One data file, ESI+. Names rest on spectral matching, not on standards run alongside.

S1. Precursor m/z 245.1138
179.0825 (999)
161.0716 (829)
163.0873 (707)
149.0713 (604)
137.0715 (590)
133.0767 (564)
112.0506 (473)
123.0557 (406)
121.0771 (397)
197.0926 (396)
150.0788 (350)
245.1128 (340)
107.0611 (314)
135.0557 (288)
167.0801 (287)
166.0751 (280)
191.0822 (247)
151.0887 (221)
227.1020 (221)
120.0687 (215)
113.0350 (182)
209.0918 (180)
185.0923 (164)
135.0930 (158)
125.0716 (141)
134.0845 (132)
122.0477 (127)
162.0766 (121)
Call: Fragments: 179.0825 C9H11N2O2+, 163.0873 C9H11N2O+, 161.0716 C9H9N2O+. Likely formula C10H16N2O5 ([M+H]+, ion C10H17N2O5+). Retention time: 0.3 min.
Possible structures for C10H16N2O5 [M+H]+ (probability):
- OCC(O)Cc1cnc(C(O)C(O)CO)cn1 14%
- 1-[6-(2,3-dihydroxypropyl)pyrazin-2-yl]propane-1,2,3-triol, OCC(O)Cc1cncc(C(O)C(O)CO)n1 9%
- 1-[6-(3,3-dihydroxypropyl)pyrazin-2-yl]propane-1,2,3-triol, OCC(O)C(O)c1cncc(CCC(O)O)n1 4%
- other 73%

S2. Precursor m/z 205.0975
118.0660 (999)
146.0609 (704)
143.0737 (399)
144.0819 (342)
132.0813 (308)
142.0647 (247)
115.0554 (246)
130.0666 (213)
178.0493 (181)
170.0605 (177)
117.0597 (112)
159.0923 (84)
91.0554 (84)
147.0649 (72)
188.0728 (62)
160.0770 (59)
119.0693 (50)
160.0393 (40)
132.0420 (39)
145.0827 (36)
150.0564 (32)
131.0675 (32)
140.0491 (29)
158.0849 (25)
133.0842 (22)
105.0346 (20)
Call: Assigned ions: 146.0609 C9H8NO+, 144.0819 C10H10N+, 132.0813 C9H10N+, 130.0666 C9H8N+, 118.0660 C8H8N+, 115.0554 C9H7+. Neutral formula C11H12N2O2 ([M+H]+); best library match Tryptophan, SMILES NC(Cc1c[nH]c2ccccc12)C(=O)O. Retention time: 1.0 min.

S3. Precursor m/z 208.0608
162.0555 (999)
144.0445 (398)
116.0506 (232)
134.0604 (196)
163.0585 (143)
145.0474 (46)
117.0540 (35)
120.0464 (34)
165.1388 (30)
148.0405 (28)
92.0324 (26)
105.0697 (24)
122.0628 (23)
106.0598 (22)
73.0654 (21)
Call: Fragment formulas: 162.0555 C9H8NO2+, 144.0445 C9H6NO+. Likely formula C10H9NO4 ([M+H]+, ion C10H10NO4+). Retention time: 2.0 min.
Possible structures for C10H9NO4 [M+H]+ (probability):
- 2-(7-hydroxy-2-oxo-1,3-dihydroindol-3-yl)acetic acid, O=C(O)CC1C(=O)Nc2c(O)cccc21 14%
- 2-(6-hydroxy-2-oxo-1,3-dihydroindol-3-yl)acetic acid, O=C(O)CC1C(=O)Nc2cc(O)ccc21 5%
- 2-(5-hydroxy-2-oxo-1,3-dihydroindol-3-yl)acetic acid, O=C(O)CC1C(=O)Nc2ccc(O)cc21 (in silico) 3%
- other 78%

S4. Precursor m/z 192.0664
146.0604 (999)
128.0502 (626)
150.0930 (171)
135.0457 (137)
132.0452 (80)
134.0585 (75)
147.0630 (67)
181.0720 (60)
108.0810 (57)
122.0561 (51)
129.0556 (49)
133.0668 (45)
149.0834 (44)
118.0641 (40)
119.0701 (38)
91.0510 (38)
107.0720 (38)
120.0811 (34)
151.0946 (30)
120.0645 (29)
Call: Main product ions: 146.0604 C9H8NO+, 135.0457 C8H7O2+, 132.0452 C8H6NO+, 128.0502 C9H6N+, 108.0810 C7H10N+. Likely formula C10H9NO3 ([M+H]+, ion C10H10NO3+). Retention time: 2.7 min.
Possible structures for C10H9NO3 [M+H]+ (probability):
- (2-oxo-2,3-dihydro-1H-indol-3-yl)acetic acid, O=C(O)CC1C(O)=Nc2ccccc21 22%
- 3-oxo-2,4-dihydro-1H-quinoline-2-carboxylic acid, O=C(O)C1Nc2ccccc2CC1=O 6%
- 2-oxo-1,2,3,4-tetrahydroquinoline-4-carboxylic acid, O=C(O)C1CC(O)=Nc2ccccc21 3%
- 5-hydroxyindole-3-acetic acid, O=C(O)Cc1c[nH]c2ccc(O)cc12 3%
- other 66%

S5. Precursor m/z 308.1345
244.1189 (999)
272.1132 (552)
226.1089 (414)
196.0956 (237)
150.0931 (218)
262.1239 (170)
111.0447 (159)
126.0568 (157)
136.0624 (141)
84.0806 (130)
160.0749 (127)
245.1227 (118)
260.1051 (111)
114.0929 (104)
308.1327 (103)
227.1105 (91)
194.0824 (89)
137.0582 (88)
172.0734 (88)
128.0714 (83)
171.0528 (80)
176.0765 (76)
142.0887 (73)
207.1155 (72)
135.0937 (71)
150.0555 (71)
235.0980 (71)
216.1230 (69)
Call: Fragments: 244.1189 C11H18NO5+, 226.1089 C11H16NO4+, 150.0931 C9H12NO+, 114.0929 C6H12NO+, 111.0447 C6H7O2+, 84.0806 C5H10N+. Ion formula C12H22NO8+; adduct and structure open. Retention time: 0.4 min.

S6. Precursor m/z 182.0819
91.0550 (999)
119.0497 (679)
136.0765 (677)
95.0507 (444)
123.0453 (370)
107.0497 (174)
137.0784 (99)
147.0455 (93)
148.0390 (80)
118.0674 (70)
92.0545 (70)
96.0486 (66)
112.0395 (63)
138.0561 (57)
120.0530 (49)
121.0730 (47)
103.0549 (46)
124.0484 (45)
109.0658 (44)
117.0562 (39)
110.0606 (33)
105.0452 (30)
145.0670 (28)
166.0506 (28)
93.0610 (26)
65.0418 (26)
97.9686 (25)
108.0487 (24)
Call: Fragment formulas: 136.0765 C8H10NO+, 119.0497 C8H7O+, 91.0550 C7H7+. Formula C9H11NO3, ion [M+H]+. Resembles Tyrosine (NC(Cc1ccc(O)cc1)C(=O)O) but not peak for peak; possibly an isomer. Could also be 3-Hydroxyphenylalanine (NC(Cc1cccc(O)c1)C(=O)O). Retention time: 0.3 min.

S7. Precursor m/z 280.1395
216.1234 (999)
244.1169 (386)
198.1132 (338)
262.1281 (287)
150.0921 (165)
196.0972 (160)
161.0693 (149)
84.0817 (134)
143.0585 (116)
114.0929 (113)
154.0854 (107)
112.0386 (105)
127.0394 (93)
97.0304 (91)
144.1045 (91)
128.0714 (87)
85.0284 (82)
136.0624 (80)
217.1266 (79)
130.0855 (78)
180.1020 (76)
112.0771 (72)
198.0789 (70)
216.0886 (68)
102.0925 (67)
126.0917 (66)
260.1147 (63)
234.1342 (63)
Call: Fragments: 216.1234 C10H18NO4+, 198.1132 C10H16NO3+, 196.0972 C10H14NO3+, 150.0921 C9H12NO+, 114.0929 C6H12NO+, 84.0817 C5H10N+. Likely formula C11H21NO7 ([M+H]+, ion C11H22NO7+). Likely class: Carboxylic acids and derivatives. Retention time: 0.3 min.
Possible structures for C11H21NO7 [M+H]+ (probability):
- CC(C)C(NCC(=O)C(O)C(O)C(O)CO)C(=O)O 22%
- N-(1-Deoxy-1-fructosyl)valine, CC(C)C(NCC1(O)OC(CO)C(O)C1O)C(=O)O 20%
- N-(1-deoxy-fructopyranos-1-yl)-valine betaine, CC(C)C(NCC1(O)OCC(O)C(O)C1O)C(=O)O 19%
- CC(C)C(NC(C=O)C(O)C(O)C(O)CO)C(=O)O 8%
- other 31%

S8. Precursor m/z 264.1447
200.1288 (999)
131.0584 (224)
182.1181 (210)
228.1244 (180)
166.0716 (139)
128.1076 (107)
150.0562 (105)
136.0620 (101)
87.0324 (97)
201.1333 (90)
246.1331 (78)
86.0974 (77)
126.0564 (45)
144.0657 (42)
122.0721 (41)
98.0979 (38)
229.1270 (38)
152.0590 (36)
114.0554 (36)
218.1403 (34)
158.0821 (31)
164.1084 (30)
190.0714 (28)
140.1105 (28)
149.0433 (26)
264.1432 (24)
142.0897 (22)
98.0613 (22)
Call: Assigned ions: 228.1244 C11H18NO4+, 200.1288 C10H18NO3+, 182.1181 C10H16NO2+, 166.0716 C5H12NO5+, 150.0562 C8H8NO2+, 128.1076 C7H14NO+. Likely formula C11H21NO6 ([M+H]+, ion C11H22NO6+). Retention time: 0.4 min.
Possible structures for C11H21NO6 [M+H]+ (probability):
- CC(C)CC(NCC(=O)C(O)C(O)CO)C(=O)O 19%
- CC(C)CC(NCC1(O)OCC(O)C1O)C(=O)O (in silico) 16%
- other 65%

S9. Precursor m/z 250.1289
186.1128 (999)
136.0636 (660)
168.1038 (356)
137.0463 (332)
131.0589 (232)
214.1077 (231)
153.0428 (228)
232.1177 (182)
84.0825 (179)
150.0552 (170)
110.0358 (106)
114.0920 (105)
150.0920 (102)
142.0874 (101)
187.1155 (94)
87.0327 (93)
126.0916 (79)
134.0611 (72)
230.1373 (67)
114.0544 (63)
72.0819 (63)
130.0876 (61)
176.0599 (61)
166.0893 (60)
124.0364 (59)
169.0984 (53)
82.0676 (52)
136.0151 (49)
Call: Peaks explained: 214.1077 C10H16NO4+, 186.1128 C9H16NO3+, 168.1038 C9H14NO2+, 150.0552 C8H8NO2+. Likely formula C10H19NO6 ([M+H]+, ion C10H20NO6+). Retention time: 0.3 min.

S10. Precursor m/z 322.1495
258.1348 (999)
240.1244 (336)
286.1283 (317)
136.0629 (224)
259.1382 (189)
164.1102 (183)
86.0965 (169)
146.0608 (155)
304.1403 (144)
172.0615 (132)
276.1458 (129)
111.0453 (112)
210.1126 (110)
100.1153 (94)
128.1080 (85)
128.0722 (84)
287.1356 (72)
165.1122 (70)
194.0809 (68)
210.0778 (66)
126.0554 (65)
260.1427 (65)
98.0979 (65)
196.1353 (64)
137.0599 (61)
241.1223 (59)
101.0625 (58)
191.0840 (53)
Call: Fragment formulas: 258.1348 C12H20NO5+, 240.1244 C12H18NO4+. Likely formula C13H23NO8 ([M+H]+, ion C13H24NO8+). Retention time: 0.6 min.

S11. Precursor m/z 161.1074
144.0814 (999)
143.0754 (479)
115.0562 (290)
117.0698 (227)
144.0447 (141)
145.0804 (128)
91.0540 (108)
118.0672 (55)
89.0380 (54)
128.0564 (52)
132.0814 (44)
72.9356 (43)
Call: Ion formula C10H13N2+; adduct and structure open. This ion alone may not settle the call. Retention time: 1.5 min.

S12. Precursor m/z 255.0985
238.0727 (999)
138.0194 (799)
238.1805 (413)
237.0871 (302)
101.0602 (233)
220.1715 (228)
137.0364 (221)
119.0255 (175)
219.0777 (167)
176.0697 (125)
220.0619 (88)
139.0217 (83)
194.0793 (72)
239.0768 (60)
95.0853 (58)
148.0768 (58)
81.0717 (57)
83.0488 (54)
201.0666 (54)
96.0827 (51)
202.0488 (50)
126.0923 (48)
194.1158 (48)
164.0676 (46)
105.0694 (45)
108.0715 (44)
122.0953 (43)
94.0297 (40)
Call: Peaks explained: 238.0727 C11H12NO5+, 138.0194 C6H4NO3+, 137.0364 C6H5N2O2+, 101.0602 C5H9O2+. Ion formula C11H15N2O5+; adduct and structure open. Retention time: 2.7 min.

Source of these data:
Sample origin: Diceros bicornis
Mass spectrometer: maXis
Preparation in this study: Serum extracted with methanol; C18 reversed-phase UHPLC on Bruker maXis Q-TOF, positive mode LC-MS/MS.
Extract: methanol
Material: serum
Study: SD Zoo - Rhino serum - 2020
